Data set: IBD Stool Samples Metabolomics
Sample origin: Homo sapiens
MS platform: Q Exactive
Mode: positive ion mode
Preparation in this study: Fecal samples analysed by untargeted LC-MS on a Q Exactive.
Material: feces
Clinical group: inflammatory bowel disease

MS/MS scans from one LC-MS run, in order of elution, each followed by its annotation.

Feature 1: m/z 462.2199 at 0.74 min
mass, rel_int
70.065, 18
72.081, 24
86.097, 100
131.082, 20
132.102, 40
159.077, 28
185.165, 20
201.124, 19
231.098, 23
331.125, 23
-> Ion C18H32N5O9+, likely [M+H]+ of C18H31N5O9; structure open. Confidence 0.96.
Assigned peaks: 70.065 C4H8N+; 72.081 C4H10N+; 86.097 C5H12N+; 131.082 C5H11N2O2+; 132.102 C6H14NO2+; 159.077 C6H11N2O3+; 185.165 C10H21N2O+; 201.124 C9H17N2O3+; 231.098 C9H15N2O5+; 331.125 C12H19N4O7+ loss of C6H13NO2

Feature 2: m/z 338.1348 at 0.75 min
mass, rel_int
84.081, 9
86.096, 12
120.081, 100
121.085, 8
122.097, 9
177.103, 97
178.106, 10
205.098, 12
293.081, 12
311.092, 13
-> Ion C15H20N3O6+, likely [M+H]+ of C15H19N3O6; structure open. Confidence 0.95.
Assigned peaks: 84.081 C5H10N+; 86.096 C5H12N+; 120.081 C8H10N+; 122.097 C8H12N+; 177.103 C10H13N2O+ loss of C5H7NO5; 205.098 C11H13N2O2+ loss of C4H7NO4
Structure candidates for C15H19N3O6 [M+H]+, most likely first: Gly-Phe-Asp, NCC(=O)NC(Cc1ccccc1)C(=O)NC(CC(=O)O)C(=O)O, p=49%; none of these, p=51%

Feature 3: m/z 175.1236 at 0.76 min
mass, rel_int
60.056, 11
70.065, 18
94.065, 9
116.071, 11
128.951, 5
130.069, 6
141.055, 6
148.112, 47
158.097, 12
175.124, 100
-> Ion formula C11H15N2+; adduct and structure open. Possibly formed in the source. Confidence 0.98.
Assigned peaks: 70.065 C4H8N+ loss of C7H7N; 94.065 C6H8N+ loss of C5H7N; 148.112 C10H14N+ loss of HCN; 158.097 C11H12N+ loss of NH3; 175.124 C11H15N2+ precursor

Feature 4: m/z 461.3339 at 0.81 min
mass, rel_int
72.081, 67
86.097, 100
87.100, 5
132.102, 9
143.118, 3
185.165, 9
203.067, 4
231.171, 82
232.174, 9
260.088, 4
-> Ion formula C22H45N4O6+; adduct and structure open. Class: Carboxylic acids and derivatives. Confidence 0.98.
Assigned peaks: 72.081 C4H10N+; 86.097 C5H12N+; 132.102 C6H14NO2+; 185.165 C10H21N2O+; 231.171 C11H23N2O3+

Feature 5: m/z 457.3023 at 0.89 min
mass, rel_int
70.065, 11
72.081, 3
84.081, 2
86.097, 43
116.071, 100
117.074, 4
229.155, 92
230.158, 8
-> Ion formula C22H41N4O6+; adduct and structure open. Class: Carboxylic acids and derivatives. Confidence 0.99.
Assigned peaks: 70.065 C4H8N+; 86.097 C5H12N+; 116.071 C5H10NO2+; 229.155 C11H21N2O3+

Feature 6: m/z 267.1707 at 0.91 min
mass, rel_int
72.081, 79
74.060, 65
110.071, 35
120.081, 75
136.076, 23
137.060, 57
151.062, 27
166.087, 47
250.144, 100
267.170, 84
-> Ion formula C14H23N2O3+; adduct and structure open. Class: Phenols. Confidence 1.00.
Assigned peaks: 72.081 C4H10N+ loss of C10H13NO3; 74.060 C3H8NO+ loss of C11H15NO2; 120.081 C8H10N+ loss of C6H13NO3; 136.076 C8H10NO+ loss of C6H13NO2; 137.060 C8H9O2+ loss of C6H14N2O; 166.087 C9H12NO2+ loss of C5H11NO; 250.144 C14H20NO3+ loss of NH3; 267.170 C14H23N2O3+ precursor

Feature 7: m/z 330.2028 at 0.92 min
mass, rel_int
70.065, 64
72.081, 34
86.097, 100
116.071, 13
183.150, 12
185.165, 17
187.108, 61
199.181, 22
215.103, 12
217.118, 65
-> Ion C15H28N3O5+, likely [M+H]+ of C15H27N3O5; structure open. Confidence 0.98.
Assigned peaks: 70.065 C4H8N+; 72.081 C4H10N+; 86.097 C5H12N+; 116.071 C5H10NO2+; 183.150 C10H19N2O+ loss of C5H9NO4; 185.165 C10H21N2O+ loss of C5H7NO4; 187.108 C8H15N2O3+ loss of C7H13NO2; 199.181 C11H23N2O+ loss of C4H5NO4; 215.103 C9H15N2O4+ loss of C6H13NO; 217.118 C9H17N2O4+ loss of C6H11NO
Structure candidates for C15H27N3O5 [M+H]+, most likely first: Ile-Pro-Thr, CCC(C)C(N)C(=O)N1CCCC1C(=O)NC(C(=O)O)C(C)O, p=10%; Leu-Pro-Thr, CC(C)CC(N)C(=O)N1CCCC1C(=O)NC(C(=O)O)C(C)O, p=6%; none of these, p=84%

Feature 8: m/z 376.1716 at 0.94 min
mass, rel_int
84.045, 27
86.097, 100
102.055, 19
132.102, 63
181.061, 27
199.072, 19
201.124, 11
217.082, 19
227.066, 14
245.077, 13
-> Ion C15H26N3O8+, likely [M+H]+ of C15H25N3O8; structure open. Confidence 0.96.
Assigned peaks: 84.045 C4H6NO+; 86.097 C5H12N+; 102.055 C4H8NO2+; 132.102 C6H14NO2+; 181.061 C8H9N2O3+ loss of C7H17NO5; 199.072 C8H11N2O4+ loss of C7H15NO4; 201.124 C9H17N2O3+ loss of C6H9NO5; 217.082 C8H13N2O5+ loss of C7H13NO3; 227.066 C9H11N2O5+ loss of C6H15NO3; 245.077 C9H13N2O6+ loss of C6H13NO2
Structure candidates for C15H25N3O8 [M+H]+, most likely first: Asp-Glu-Leu, CC(C)CC(NC(=O)C(CCC(=O)O)NC(=O)C(N)CC(=O)O)C(=O)O, p=10%; Asp-Glu-Ile, CCC(C)C(NC(=O)C(CCC(=O)O)NC(=O)C(N)CC(=O)O)C(=O)O, p=7%; Glu-Asp-Ile, CCC(C)C(NC(=O)C(CC(=O)O)NC(=O)C(N)CCC(=O)O)C(=O)O, p=4%; none of these, p=79%

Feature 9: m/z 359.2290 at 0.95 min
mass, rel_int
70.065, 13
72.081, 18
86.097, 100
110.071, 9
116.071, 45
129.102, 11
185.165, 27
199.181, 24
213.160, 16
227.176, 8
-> Ion C16H31N4O5+, likely [M+H]+ of C16H30N4O5; structure open. Confidence 0.93.
Assigned peaks: 70.065 C4H8N+; 72.081 C4H10N+; 86.097 C5H12N+; 110.071 C5H8N3+; 116.071 C5H10NO2+; 129.102 C6H13N2O+; 185.165 C10H21N2O+ loss of C6H10N2O4; 199.181 C11H23N2O+ loss of C5H8N2O4; 213.160 C11H21N2O2+ loss of C5H10N2O3; 227.176 C12H23N2O2+ loss of C4H8N2O3

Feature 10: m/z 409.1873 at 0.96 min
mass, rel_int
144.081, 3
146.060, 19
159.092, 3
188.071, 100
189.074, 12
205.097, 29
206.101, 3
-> Ion formula C22H25N4O4+; adduct and structure open. Class: Indoles and derivatives. Confidence 0.99.
Assigned peaks: 146.060 C9H8NO+; 188.071 C11H10NO2+; 205.097 C11H13N2O2+
Structure candidates for C11H12N2O2 [2M+H]+, most likely first: Tryptophan, NC(Cc1c[nH]c2ccccc12)C(=O)O, p=30%; none of these, p=70%

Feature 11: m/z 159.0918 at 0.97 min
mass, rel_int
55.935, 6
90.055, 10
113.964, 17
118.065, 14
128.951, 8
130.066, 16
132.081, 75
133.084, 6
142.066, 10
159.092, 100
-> Ion formula C10H11N2+; adduct and structure open. Confidence 0.96.
Assigned peaks: 118.065 C8H8N+ loss of C2H3N; 130.066 C9H8N+ loss of CH3N; 132.081 C9H10N+ loss of HCN; 142.066 C10H8N+ loss of NH3; 159.092 C10H11N2+ precursor

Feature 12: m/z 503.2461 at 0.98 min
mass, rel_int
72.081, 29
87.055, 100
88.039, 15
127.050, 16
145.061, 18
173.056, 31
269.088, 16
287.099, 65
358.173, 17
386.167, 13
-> Ion C20H35N6O9+, likely [M+H]+ of C20H34N6O9; structure open. Confidence 0.99.
Assigned peaks: 72.081 C4H10N+; 87.055 C3H7N2O+; 88.039 C3H6NO2+; 127.050 C5H7N2O2+; 145.061 C5H9N2O3+; 173.056 C6H9N2O4+; 287.099 C10H15N4O6+; 358.173 C14H24N5O6+ loss of C6H11NO3; 386.167 C15H24N5O7+ loss of C5H11NO2

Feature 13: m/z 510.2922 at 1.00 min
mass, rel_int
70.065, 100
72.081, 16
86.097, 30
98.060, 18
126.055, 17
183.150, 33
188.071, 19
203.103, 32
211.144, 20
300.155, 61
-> Ion C24H40N5O7+, likely [M+H]+ of C24H39N5O7; structure open. Class: Polypeptides. Confidence 0.92.
Assigned peaks: 70.065 C4H8N+; 72.081 C4H10N+; 86.097 C5H12N+; 98.060 C5H8NO+; 126.055 C6H8NO2+; 183.150 C10H19N2O+; 188.071 C11H10NO2+; 203.103 C8H15N2O4+; 211.144 C11H19N2O2+; 300.155 C13H22N3O5+

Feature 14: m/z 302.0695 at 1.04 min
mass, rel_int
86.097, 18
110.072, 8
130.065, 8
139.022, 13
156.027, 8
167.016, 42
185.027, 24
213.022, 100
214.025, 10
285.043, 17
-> Ion formula C12H16NO6S+; adduct and structure open. Class: Carboxylic acids and derivatives. Confidence 0.98.
Assigned peaks: 86.097 C5H12N+; 130.065 C9H8N+ loss of C3H8O6S; 139.022 C7H7OS+ loss of C5H9NO5; 167.016 C8H7O2S+ loss of C4H9NO4; 185.027 C8H9O3S+ loss of C4H7NO3; 213.022 C9H9O4S+ loss of C3H7NO2; 285.043 C12H13O6S+ loss of NH3
Structure candidates for C12H15NO6S [M+H]+, most likely first: NC(CSc1cc(CCC(=O)O)cc(O)c1O)C(=O)O (in silico), p=12%; none of these, p=88%

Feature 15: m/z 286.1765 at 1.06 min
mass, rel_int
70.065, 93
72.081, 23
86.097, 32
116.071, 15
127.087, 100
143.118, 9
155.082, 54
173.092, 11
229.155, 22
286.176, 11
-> Ion C13H24N3O4+, likely [M+H]+ of C13H23N3O4; structure open. Confidence 0.97.
Assigned peaks: 70.065 C4H8N+; 72.081 C4H10N+; 86.097 C5H12N+; 116.071 C5H10NO2+ loss of C8H14N2O2; 127.087 C6H11N2O+ loss of C7H13NO3; 143.118 C7H15N2O+ loss of C6H9NO3; 155.082 C7H11N2O2+ loss of C6H13NO2; 173.092 C7H13N2O3+ loss of C6H11NO; 229.155 C11H21N2O3+ loss of C2H3NO; 286.176 C13H24N3O4+ precursor
Structure candidates for C13H23N3O4 [M+H]+, most likely first: Gly-Pro-Ile, CCC(C)C(NC(=O)C1CCCN1C(=O)CN)C(=O)O, p=15%; Gly-Pro-Leu, CC(C)CC(NC(=O)C1CCCN1C(=O)CN)C(=O)O, p=10%; none of these, p=75%

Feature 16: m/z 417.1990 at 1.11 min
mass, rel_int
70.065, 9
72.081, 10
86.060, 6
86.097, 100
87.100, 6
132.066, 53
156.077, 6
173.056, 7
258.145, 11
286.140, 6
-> Ion C17H29N4O8+, likely [M+H]+ of C17H28N4O8; structure open. Class: Carboxylic acids and derivatives. Confidence 0.97.
Assigned peaks: 70.065 C4H8N+; 72.081 C4H10N+; 86.060 C4H8NO+; 86.097 C5H12N+; 132.066 C5H10NO3+; 156.077 C6H10N3O2+; 173.056 C6H9N2O4+; 258.145 C11H20N3O4+ loss of C6H9NO4; 286.140 C12H20N3O5+ loss of C5H9NO3
Structure candidates for C17H28N4O8 [M+H]+, most likely first: CCC(C)C(NC(=O)C(CC(=O)O)NC(=O)CN)C(=O)N1CC(O)CC1C(=O)O (in silico), p=15%; CC(C)CC(NC(=O)C(CC(=O)O)NC(=O)CN)C(=O)N1CC(O)CC1C(=O)O (in silico), p=4%; none of these, p=81%

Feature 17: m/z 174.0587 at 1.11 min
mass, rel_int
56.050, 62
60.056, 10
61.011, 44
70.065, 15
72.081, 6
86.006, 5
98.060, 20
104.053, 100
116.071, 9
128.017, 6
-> Ion formula C7H12NO2S+; adduct and structure open. Class: Carboxylic acids and derivatives. Confidence 1.00.
Assigned peaks: 56.050 C3H6N+ loss of C4H6O2S; 61.011 C2H5S+ loss of C5H7NO2; 70.065 C4H8N+ loss of C3H4O2S; 72.081 C4H10N+ loss of C3H2O2S; 86.006 C3H4NS+ loss of C4H8O2; 98.060 C5H8NO+ loss of C2H4OS; 104.053 C4H10NS+ loss of C3H2O2; 116.071 C5H10NO2+ loss of C2H2S; 128.017 C5H6NOS+ loss of C2H6O

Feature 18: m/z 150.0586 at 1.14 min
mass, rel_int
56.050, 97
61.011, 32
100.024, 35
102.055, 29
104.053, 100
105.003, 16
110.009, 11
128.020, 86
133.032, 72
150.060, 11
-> Ion formula C5H12NO2S+; adduct and structure open. Class: Carboxylic acids and derivatives. Possibly formed in the source. Confidence 1.00.
Assigned peaks: 56.050 C3H6N+ loss of C2H6O2S; 61.011 C2H5S+ loss of C3H7NO2; 102.055 C4H8NO2+ loss of CH4S; 104.053 C4H10NS+ loss of CH2O2; 133.032 C5H9O2S+ loss of NH3; 150.060 C5H12NO2S+ precursor

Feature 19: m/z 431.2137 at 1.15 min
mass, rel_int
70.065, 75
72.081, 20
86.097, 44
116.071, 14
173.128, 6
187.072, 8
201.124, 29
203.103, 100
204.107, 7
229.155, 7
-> Ion C18H31N4O8+, likely [M+H]+ of C18H30N4O8; structure open. Class: Polypeptides. Confidence 0.96.
Assigned peaks: 70.065 C4H8N+; 72.081 C4H10N+; 86.097 C5H12N+; 116.071 C5H10NO2+; 173.128 C8H17N2O2+; 187.072 C7H11N2O4+; 201.124 C9H17N2O3+; 203.103 C8H15N2O4+; 229.155 C11H21N2O3+
Structure candidates for C18H30N4O8 [M+H]+, most likely first: CCC(C)C(NC(=O)C(N)CC(=O)O)C(=O)N1CCCC1C(=O)NC(CO)C(=O)O (in silico), p=11%; CC(C)CC(NC(=O)C(N)CC(=O)O)C(=O)N1CCCC1C(=O)NC(CO)C(=O)O (in silico), p=6%; none of these, p=83%

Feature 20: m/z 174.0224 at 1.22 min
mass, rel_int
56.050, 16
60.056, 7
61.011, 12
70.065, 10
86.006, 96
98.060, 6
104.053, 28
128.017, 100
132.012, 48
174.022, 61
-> Ion formula C6H8NO3S+; adduct and structure open. Confidence 0.94.
Assigned peaks: 56.050 C3H6N+ loss of C3H2O3S; 61.011 C2H5S+ loss of C4H3NO3; 70.065 C4H8N+ loss of C2O3S; 86.006 C3H4NS+ loss of C3H4O3; 98.060 C5H8NO+ loss of CO2S; 128.017 C5H6NOS+ loss of CH2O2; 132.012 C4H6NO2S+ loss of C2H2O; 174.022 C6H8NO3S+ precursor
Structure candidates for C6H7NO3S [M+H]+, most likely first: 7-oxo-4-thia-1-azabicyclo[3.2.0]heptane-2-carboxylic acid, O=C(O)C1CSC2CC(=O)N21, p=17%; CC(=O)C1=NC(C(=O)O)CS1 (in silico), p=16%; 7-oxo-4-thia-1-azabicyclo[3.2.0]heptane-3-carboxylic acid, O=C(O)C1CN2C(=O)CC2S1, p=4%; none of these, p=63%

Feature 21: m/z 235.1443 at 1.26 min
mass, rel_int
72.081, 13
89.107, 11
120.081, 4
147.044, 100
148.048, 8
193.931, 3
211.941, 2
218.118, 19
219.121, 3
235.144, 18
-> Formula C13H18N2O2, ion [M+H]+. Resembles Coumaroyl putrescin (NCCCCNC(=O)C=Cc1ccc(O)cc1) but not peak for peak; possibly an isomer.
Assigned peaks: 89.107 C4H13N2+ loss of C9H6O2; 147.044 C9H7O2+ loss of C4H12N2; 218.118 C13H16NO2+ loss of NH3; 235.144 C13H19N2O2+ precursor

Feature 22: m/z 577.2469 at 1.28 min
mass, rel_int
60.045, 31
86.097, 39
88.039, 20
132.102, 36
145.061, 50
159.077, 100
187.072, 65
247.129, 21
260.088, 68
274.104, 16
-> Ion C22H37N6O12+, likely [M+H]+ of C22H36N6O12; structure open. Class: Carboxylic acids and derivatives. Confidence 0.99.
Assigned peaks: 60.045 C2H6NO+; 86.097 C5H12N+; 88.039 C3H6NO2+; 132.102 C6H14NO2+; 145.061 C5H9N2O3+; 159.077 C6H11N2O3+; 187.072 C7H11N2O4+; 247.129 C10H19N2O5+; 260.088 C9H14N3O6+; 274.104 C10H16N3O6+

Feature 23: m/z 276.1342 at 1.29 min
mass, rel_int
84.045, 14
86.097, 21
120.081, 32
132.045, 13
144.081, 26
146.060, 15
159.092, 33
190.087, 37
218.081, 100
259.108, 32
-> Ion C14H18N3O3+, likely [M+H]+ of C14H17N3O3; structure open. Class: Carboxylic acids and derivatives. Confidence 0.92.
Assigned peaks: 84.045 C4H6NO+ loss of C10H12N2O2; 86.097 C5H12N+ loss of C9H6N2O3; 120.081 C8H10N+ loss of C6H8N2O3; 132.045 C8H6NO+ loss of C6H12N2O2; 144.081 C10H10N+ loss of C4H8N2O3; 146.060 C9H8NO+ loss of C5H10N2O2; 159.092 C10H11N2+ loss of C4H7NO3; 190.087 C11H12NO2+ loss of C3H6N2O; 218.081 C12H12NO3+ loss of C2H6N2; 259.108 C14H15N2O3+ loss of NH3
Structure candidates for C14H17N3O3 [M+H]+, most likely first: tryptophylalanine, CC(NC(=O)C(N)Cc1c[nH]c2ccccc12)C(=O)O, p=45%; Alanyl-tryptophan, CC(N)C(=O)NC(Cc1c[nH]c2ccccc12)C(=O)O, p=27%; none of these, p=28%

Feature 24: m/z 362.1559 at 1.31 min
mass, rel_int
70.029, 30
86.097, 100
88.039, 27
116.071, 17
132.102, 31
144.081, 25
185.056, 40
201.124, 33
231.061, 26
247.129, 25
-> Ion C14H24N3O8+, likely [M+H]+ of C14H23N3O8; structure open. Confidence 0.98.
Assigned peaks: 70.029 C3H4NO+; 86.097 C5H12N+; 88.039 C3H6NO2+; 116.071 C5H10NO2+; 132.102 C6H14NO2+; 144.081 C10H10N+; 185.056 C7H9N2O4+ loss of C7H15NO4; 201.124 C9H17N2O3+ loss of C5H7NO5; 231.061 C8H11N2O6+ loss of C6H13NO2; 247.129 C10H19N2O5+ loss of C4H5NO3
Structure candidates for C14H23N3O8 [M+H]+, most likely first: Asp-Asp-Leu, CC(C)CC(NC(=O)C(CC(=O)O)NC(=O)C(N)CC(=O)O)C(=O)O, p=10%; Asp-Asp-Ile, CCC(C)C(NC(=O)C(CC(=O)O)NC(=O)C(N)CC(=O)O)C(=O)O, p=10%; none of these, p=80%

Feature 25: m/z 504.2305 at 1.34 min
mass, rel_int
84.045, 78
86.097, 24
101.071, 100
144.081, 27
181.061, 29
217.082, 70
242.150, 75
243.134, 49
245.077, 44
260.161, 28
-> Ion C20H34N5O10+, likely [M+H]+ of C20H33N5O10; structure open. Class: Polypeptides. Confidence 0.99.
Assigned peaks: 84.045 C4H6NO+; 86.097 C5H12N+; 101.071 C4H9N2O+; 144.081 C10H10N+; 181.061 C8H9N2O3+; 217.082 C8H13N2O5+; 242.150 C11H20N3O3+; 243.134 C11H19N2O4+; 245.077 C9H13N2O6+; 260.161 C11H22N3O4+
Structure candidates for C20H33N5O10 [M+H]+, most likely first: CC(C)CC(NC(=O)C(CCC(N)=O)NC(=O)C(CCC(=O)O)NC(=O)C(N)CC(=O)O)C(=O)O (in silico), p=15%; CCC(C)C(NC(=O)C(CCC(N)=O)NC(=O)C(CCC(=O)O)NC(=O)C(N)CC(=O)O)C(=O)O (in silico), p=3%; none of these, p=82%

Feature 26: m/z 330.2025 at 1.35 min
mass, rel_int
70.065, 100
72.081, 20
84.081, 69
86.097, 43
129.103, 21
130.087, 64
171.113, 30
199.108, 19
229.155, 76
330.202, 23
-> Ion C15H28N3O5+, likely [M+H]+ of C15H27N3O5; structure open. Confidence 0.85.
Assigned peaks: 70.065 C4H8N+; 72.081 C4H10N+; 84.081 C5H10N+; 86.097 C5H12N+; 129.103 C6H13N2O+; 130.087 C6H12NO2+; 171.113 C8H15N2O2+ loss of C7H13NO3; 199.108 C9H15N2O3+ loss of C6H13NO2; 229.155 C11H21N2O3+ loss of C4H7NO2; 330.202 C15H28N3O5+ precursor

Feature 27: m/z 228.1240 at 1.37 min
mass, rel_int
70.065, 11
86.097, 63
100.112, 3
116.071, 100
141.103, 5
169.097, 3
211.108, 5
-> Ion formula C11H18NO4+; adduct and structure open. Confidence 0.94.
Assigned peaks: 70.065 C4H8N+ loss of C7H10O4; 86.097 C5H12N+ loss of C6H6O4; 116.071 C5H10NO2+ loss of C6H8O2

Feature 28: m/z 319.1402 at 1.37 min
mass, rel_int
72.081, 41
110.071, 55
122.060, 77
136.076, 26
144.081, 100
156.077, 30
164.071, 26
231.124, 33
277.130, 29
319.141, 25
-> Ion C15H19N4O4+, likely [M+H]+ of C15H18N4O4; structure open. Confidence 0.80.
Assigned peaks: 72.081 C4H10N+; 110.071 C5H8N3+; 122.060 C7H8NO+ loss of C8H11N3O3; 136.076 C8H10NO+ loss of C7H9N3O3; 144.081 C10H10N+ loss of C5H9N3O4; 156.077 C6H10N3O2+ loss of C9H9NO2; 164.071 C9H10NO2+ loss of C6H9N3O2; 231.124 C12H15N4O+ loss of C3H4O3; 277.130 C13H17N4O3+ loss of C2H2O; 319.141 C15H19N4O4+ precursor
Structure candidates for C15H18N4O4 [M+H]+, most likely first: YH dipeptide, NC(Cc1ccc(O)cc1)C(=O)NC(Cc1cnc[nH]1)C(=O)O, p=23%; histidyltyrosine, NC(Cc1cnc[nH]1)C(=O)NC(Cc1ccc(O)cc1)C(=O)O, p=6%; none of these, p=71%

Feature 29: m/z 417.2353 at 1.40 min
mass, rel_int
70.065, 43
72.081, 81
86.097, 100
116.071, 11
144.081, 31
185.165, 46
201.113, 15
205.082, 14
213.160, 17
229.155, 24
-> Ion C18H33N4O7+, likely [M+H]+ of C18H32N4O7; structure open. Class: Polypeptides. Confidence 0.92.
Assigned peaks: 70.065 C4H8N+; 72.081 C4H10N+; 86.097 C5H12N+; 116.071 C5H10NO2+; 144.081 C10H10N+; 185.165 C10H21N2O+; 205.082 C7H13N2O5+; 213.160 C11H21N2O2+; 229.155 C11H21N2O3+ loss of C7H12N2O4

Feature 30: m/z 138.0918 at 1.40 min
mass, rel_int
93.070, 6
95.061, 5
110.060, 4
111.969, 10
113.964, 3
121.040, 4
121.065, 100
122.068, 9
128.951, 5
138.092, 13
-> Ion formula C8H12NO+; adduct and structure open. Confidence 1.00.
Assigned peaks: 93.070 C7H9+ loss of CH3NO; 110.060 C6H8NO+ loss of C2H4; 121.065 C8H9O+ loss of NH3; 138.092 C8H12NO+ precursor

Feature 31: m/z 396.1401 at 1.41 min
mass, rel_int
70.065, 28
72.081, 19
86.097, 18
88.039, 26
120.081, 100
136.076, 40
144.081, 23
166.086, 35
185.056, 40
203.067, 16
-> Ion C17H22N3O8+, likely [M+H]+ of C17H21N3O8; structure open. Confidence 0.96.
Assigned peaks: 70.065 C4H8N+; 72.081 C4H10N+; 86.097 C5H12N+; 88.039 C3H6NO2+; 120.081 C8H10N+; 136.076 C8H10NO+; 144.081 C10H10N+; 166.086 C9H12NO2+; 185.056 C7H9N2O4+; 203.067 C7H11N2O5+ loss of C10H11NO3
Structure candidates for C17H21N3O8 [M+H]+, most likely first: Asp-Asp-Phe, NC(CC(=O)O)C(=O)NC(CC(=O)O)C(=O)NC(Cc1ccccc1)C(=O)O, p=44%; none of these, p=56%

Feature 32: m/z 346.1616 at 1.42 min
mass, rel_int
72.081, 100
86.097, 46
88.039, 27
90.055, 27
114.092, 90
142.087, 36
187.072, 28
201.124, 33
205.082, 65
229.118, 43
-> Ion C14H24N3O7+, likely [M+H]+ of C14H23N3O7; structure open. Class: Polypeptides. Confidence 0.96.
Assigned peaks: 72.081 C4H10N+; 86.097 C5H12N+; 88.039 C3H6NO2+; 90.055 C3H8NO2+; 114.092 C6H12NO+; 142.087 C7H12NO2+; 187.072 C7H11N2O4+ loss of C7H13NO3; 201.124 C9H17N2O3+ loss of C5H7NO4; 205.082 C7H13N2O5+ loss of C7H11NO2; 229.118 C10H17N2O4+ loss of C4H7NO3
Structure candidates for C14H23N3O7 [M+H]+, most likely first: CC(=O)NC(C(=O)NC(CC(=O)O)C(=O)NC(C)C(=O)O)C(C)C (in silico), p=22%; CC(=O)NC(C(=O)NC(C)C(=O)NC(CC(=O)O)C(=O)O)C(C)C, p=3%; none of these, p=75%

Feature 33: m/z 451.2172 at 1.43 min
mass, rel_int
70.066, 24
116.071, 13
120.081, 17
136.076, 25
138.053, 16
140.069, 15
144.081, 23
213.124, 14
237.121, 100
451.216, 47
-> Ion C19H32N4NaO7+, likely [M+Na]+ of C19H32N4O7; structure open. Class: Polypeptides. This ion alone may not settle the call. Confidence 0.93.
Assigned peaks: 70.066 C4H8N+; 116.071 C5H10NO2+; 120.081 C8H10N+; 136.076 C8H10NO+; 138.053 C5H9NNaO2+; 140.069 C5H11NNaO2+; 144.081 C10H10N+; 213.124 C10H17N2O3+; 237.121 C10H18N2NaO3+; 451.216 C19H32N4NaO7+ precursor

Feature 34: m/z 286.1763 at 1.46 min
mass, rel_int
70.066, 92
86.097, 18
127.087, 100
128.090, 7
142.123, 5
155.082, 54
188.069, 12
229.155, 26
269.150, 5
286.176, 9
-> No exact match. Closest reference: diprotin A, CCC(C)C(N)C(=O)N1CCCC1C(=O)NC(C(=O)O)C(C)CC ([M+H]+ 342.2387), shifted by -56.0626 (-C4H8). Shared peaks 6, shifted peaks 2. Formula C13H23N3O4, [M+H]+. The formula is firmer than the structure.
Assigned peaks: 70.066 C4H8N+; 86.097 C5H12N+; 127.087 C6H11N2O+ loss of C7H13NO3; 155.082 C7H11N2O2+ loss of C6H13NO2; 229.155 C11H21N2O3+ loss of C2H3NO; 286.176 C13H24N3O4+ precursor

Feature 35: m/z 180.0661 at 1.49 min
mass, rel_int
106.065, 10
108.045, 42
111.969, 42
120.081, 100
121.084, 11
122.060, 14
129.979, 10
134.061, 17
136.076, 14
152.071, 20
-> Ion formula C9H10NO3+; adduct and structure open. Confidence 0.98.
Assigned peaks: 106.065 C7H8N+ loss of C2H2O3; 108.045 C6H6NO+ loss of C3H4O2; 122.060 C7H8NO+ loss of C2H2O2; 134.061 C8H8NO+ loss of CH2O2; 136.076 C8H10NO+ loss of CO2; 152.071 C8H10NO2+ loss of CO
Structure candidates, most likely first: 2-[2-formyl-5-(hydroxymethyl)pyrrol-1-yl]propanoic acid, CC(C(=O)O)n1c(C=O)ccc1CO as [M+H-H2O]+ (in silico), p=9%; CC1C(=O)OCc2ccc(C=O)n21 as [M+H]+, p=8%; none of these, p=83%

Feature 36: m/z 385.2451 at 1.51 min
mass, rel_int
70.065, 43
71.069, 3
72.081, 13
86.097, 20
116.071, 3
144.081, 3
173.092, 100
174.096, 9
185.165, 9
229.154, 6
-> Ion C18H33N4O5+, likely [M+H]+ of C18H32N4O5; structure open. Confidence 0.93.
Assigned peaks: 70.065 C4H8N+; 72.081 C4H10N+; 86.097 C5H12N+; 173.092 C7H13N2O3+; 185.165 C10H21N2O+; 229.154 C11H21N2O3+ loss of C7H12N2O2
Structure candidates for C18H32N4O5 [M+H]+, most likely first: CC(C)CC(NC(=O)C(N)C(C)C)C(=O)N1CCCC1C(=O)NCC(=O)O, p=11%; CCC(C)C(NC(=O)C(N)C(C)C)C(=O)N1CCCC1C(=O)NCC(=O)O (in silico), p=4%; none of these, p=85%

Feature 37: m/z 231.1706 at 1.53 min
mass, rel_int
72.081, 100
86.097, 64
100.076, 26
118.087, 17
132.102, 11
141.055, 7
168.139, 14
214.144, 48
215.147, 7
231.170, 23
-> Ion C11H23N2O3+, likely [M+H]+ of C11H22N2O3; structure open. Confidence 0.96.
Assigned peaks: 72.081 C4H10N+ loss of C7H13NO3; 86.097 C5H12N+ loss of C6H11NO3; 100.076 C5H10NO+ loss of C6H13NO2; 118.087 C5H12NO2+ loss of C6H11NO; 132.102 C6H14NO2+ loss of C5H9NO; 168.139 C10H18NO+ loss of CH5NO2; 214.144 C11H20NO3+ loss of NH3; 231.170 C11H23N2O3+ precursor
Structure candidates for C11H22N2O3 [M+H]+, most likely first: Valylleucine, CC(C)CC(NC(=O)C(N)C(C)C)C(=O)O, p=15%; ValylIsoleucine, CCC(C)C(NC(=O)C(N)C(C)C)C(=O)O, p=9%; none of these, p=76%

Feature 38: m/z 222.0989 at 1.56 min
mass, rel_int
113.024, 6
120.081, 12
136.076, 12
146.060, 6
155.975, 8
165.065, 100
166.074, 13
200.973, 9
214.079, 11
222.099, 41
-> Ion formula C9H12N5O2+; adduct and structure open. Class: Pteridines and derivatives. Confidence 0.99.
Assigned peaks: 165.065 C6H7N5O+•; 166.074 C6H8N5O+ loss of C3H4O; 222.099 C9H12N5O2+ precursor
Structure candidates, most likely first: Dihydrobiopterin, CC(O)C(O)C1=Nc2c([nH]c(N)nc2=O)NC1 as [M+H-H2O]+, p=30%; Isosepiapterin, CCC(=O)C1=Nc2c([nH]c(N)nc2=O)NC1 as [M+H]+, p=11%; 6-Lactoyltetrahydropterin, CC(O)C(=O)C1CNc2[nH]c(N)nc(=O)c2N1 as [M+H-H2O]+, p=4%; none of these, p=55%
